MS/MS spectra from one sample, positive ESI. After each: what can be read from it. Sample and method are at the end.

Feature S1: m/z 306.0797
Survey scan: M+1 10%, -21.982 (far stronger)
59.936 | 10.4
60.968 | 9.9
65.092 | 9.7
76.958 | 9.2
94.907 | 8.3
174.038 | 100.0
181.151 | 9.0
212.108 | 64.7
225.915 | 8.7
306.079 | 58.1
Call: C10H13N5NaO5+; most likely C10H13N5O5 as [M+Na]+. No structure assigned. This ion alone may not settle the call. Retention time: 9.0 min.

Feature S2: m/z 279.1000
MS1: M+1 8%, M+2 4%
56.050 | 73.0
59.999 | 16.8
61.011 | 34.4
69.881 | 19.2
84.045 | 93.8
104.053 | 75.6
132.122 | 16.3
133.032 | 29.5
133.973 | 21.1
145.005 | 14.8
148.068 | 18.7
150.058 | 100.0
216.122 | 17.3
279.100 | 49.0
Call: Main product ions: 150.058 C5H12NO2S+, 104.053 C4H10NS+, 84.045 C4H6NO+. [M+H]+ of C10H18N2O5S. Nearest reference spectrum gamma-Glutamylmethionine, CSCCC(NC(=O)CCC(N)C(=O)O)C(=O)O; the fit is partial, so an isomer is as likely. Class: Organic acids and derivatives > Carboxylic acids and derivatives. Retention time: 9.1 min.

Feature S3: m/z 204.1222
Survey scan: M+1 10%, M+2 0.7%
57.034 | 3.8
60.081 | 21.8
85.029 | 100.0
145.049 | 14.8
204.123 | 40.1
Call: Losses: C3H9N (trimethylamine) to 145.049. Diagnostic: 85.029 acylcarnitine marker, 60.081 protonated trimethylamine. Neutral formula C9H17NO4 ([M+H]+); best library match Acetylcarnitine, SMILES CC(=O)OC(CC(=O)[O-])C[N+](C)(C)C. Retention time: 9.5 min.

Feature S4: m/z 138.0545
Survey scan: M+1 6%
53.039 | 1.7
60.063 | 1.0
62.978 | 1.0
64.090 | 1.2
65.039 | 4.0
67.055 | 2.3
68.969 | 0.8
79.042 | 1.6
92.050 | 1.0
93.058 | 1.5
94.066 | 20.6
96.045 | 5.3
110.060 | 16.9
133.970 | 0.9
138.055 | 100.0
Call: Main product ions: 110.060 C6H8NO+, 96.045 C5H6NO+, 94.066 C6H8N+, 65.039 C5H5+. Composition C7H8NO2+; not identified further. Class: Pyridines and derivatives. Retention time: 9.7 min.

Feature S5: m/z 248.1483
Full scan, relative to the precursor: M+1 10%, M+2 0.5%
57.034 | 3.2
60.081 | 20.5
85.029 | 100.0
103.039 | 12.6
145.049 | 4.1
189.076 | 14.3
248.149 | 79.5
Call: Neutral losses: C3H9N (trimethylamine) to 189.076. Diagnostic: 85.029 acylcarnitine marker, 60.081 protonated trimethylamine. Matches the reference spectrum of CAR 4:0;O: C11H21NO5, ion [M+H]+. Belongs to acylcarnitine. Retention time: 9.7 min.

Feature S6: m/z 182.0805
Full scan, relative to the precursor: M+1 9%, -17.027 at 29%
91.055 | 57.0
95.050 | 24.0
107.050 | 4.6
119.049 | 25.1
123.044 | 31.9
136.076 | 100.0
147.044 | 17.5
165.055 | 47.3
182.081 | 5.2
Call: Fragments: 136.076 C8H10NO+, 91.055 C7H7+. Level 2: Tyrosine | C9H11NO3 | [M+H]+ | NC(Cc1ccc(O)cc1)C(=O)O. (Carboxylic acids and derivatives). Retention time: 9.9 min.

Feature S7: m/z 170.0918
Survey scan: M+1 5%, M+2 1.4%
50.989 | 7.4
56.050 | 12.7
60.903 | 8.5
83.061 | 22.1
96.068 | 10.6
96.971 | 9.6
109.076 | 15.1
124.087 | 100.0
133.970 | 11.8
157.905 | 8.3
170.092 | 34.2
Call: Peaks explained: 124.087 C6H10N3+, 83.061 C4H7N2+. C7H11N3O2, [M+H]+: 1-Methyl-L-histidine or an isomer (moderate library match). Cn1cnc(CC(N)C(=O)O)c1 Ambiguous: alpha-Methylhistidine (CC(N)(Cc1c[nH]cn1)C(=O)O) fits too. Retention time: 10.7 min.

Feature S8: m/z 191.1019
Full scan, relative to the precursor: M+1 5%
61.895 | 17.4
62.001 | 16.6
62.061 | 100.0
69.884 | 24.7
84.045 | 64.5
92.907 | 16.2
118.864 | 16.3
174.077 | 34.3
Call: Peaks explained: 174.077 C7H12NO4+, 84.045 C4H6NO+, 62.061 C2H8NO+. C7H15N2O4+; most likely C7H14N2O4 as [M+H]+. No structure assigned. Class: Carboxylic acids and derivatives. Retention time: 11.6 min.
Ranked candidates for C7H14N2O4 [M+H]+: 0.12 n5-(2-hydroxyethyl)-l-glutamine, NC(CCC(=O)NCCO)C(=O)O; 0.11 2-amino-5-(2-aminoethoxy)-5-oxopentanoic acid, NCCOC(=O)CCC(N)C(=O)O; 0.77 something else

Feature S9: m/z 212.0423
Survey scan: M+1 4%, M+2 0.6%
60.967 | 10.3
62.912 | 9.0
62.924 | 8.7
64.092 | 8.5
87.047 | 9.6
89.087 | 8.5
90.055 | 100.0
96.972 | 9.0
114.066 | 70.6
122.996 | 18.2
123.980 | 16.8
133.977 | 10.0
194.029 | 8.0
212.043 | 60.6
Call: Main product ions: 123.980 CH3NO4P+, 114.066 C4H8N3O+, 90.055 C3H8NO2+. Formula C4H10N3O5P, ion [M+H]+. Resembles Phosphocreatine (CN(CC(=O)O)C(=N)NP(=O)(O)O) but not peak for peak; possibly an isomer. (Organic acids and derivatives > Carboxylic acids and derivatives). Retention time: 11.6 min.

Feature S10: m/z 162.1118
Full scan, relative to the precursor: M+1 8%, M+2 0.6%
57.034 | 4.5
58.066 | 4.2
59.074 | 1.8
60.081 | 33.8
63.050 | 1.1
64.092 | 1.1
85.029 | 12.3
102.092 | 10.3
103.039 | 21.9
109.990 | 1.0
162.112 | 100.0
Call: Fragments: 103.039 C4H7O3+, 102.092 C5H12NO+, 85.029 C4H5O2+, 60.081 C3H10N+. Composition C7H16NO3+; not identified further. Class: Organonitrogen compounds. Retention time: 11.7 min.

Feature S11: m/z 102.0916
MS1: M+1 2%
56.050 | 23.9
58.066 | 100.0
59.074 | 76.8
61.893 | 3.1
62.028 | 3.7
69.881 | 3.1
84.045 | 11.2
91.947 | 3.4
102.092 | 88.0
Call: Peaks explained: 58.066 C3H8N+, 56.050 C3H6N+. Composition C5H12NO+; not identified further. Class: Organonitrogen compounds. Retention time: 11.8 min.

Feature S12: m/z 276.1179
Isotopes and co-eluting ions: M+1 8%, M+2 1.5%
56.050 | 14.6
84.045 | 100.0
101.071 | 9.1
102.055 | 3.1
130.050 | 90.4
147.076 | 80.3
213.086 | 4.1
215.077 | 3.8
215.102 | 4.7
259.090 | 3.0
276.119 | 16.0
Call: Main product ions: 147.076 C5H11N2O3+, 130.050 C5H8NO3+, 101.071 C4H9N2O+, 84.045 C4H6NO+, 56.050 C3H6N+. Composition C10H18N3O6+; not identified further. Class: Carboxylic acids and derivatives. Retention time: 11.9 min.

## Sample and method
Sample origin: Mus musculus
MS platform: Thermo Q Exactive Orbitrap
Study design: Mouse pups with oxygen-induced retinopathy were given L-serine or vehicle by intraperitoneal injection from postnatal day 12 to 16. Retinas were collected at postnatal day 17 for metabolomics to test how serine supplementation changes retinal metabolism.
This injection: strain: C57BL/6J; material: retina; treatment: vehicle (PBS); time: postnatal day 17; health: oxygen-induced retinopathy
Dataset: Exogenous L-serine supply protects against retinopathy of prematurity in a murine model
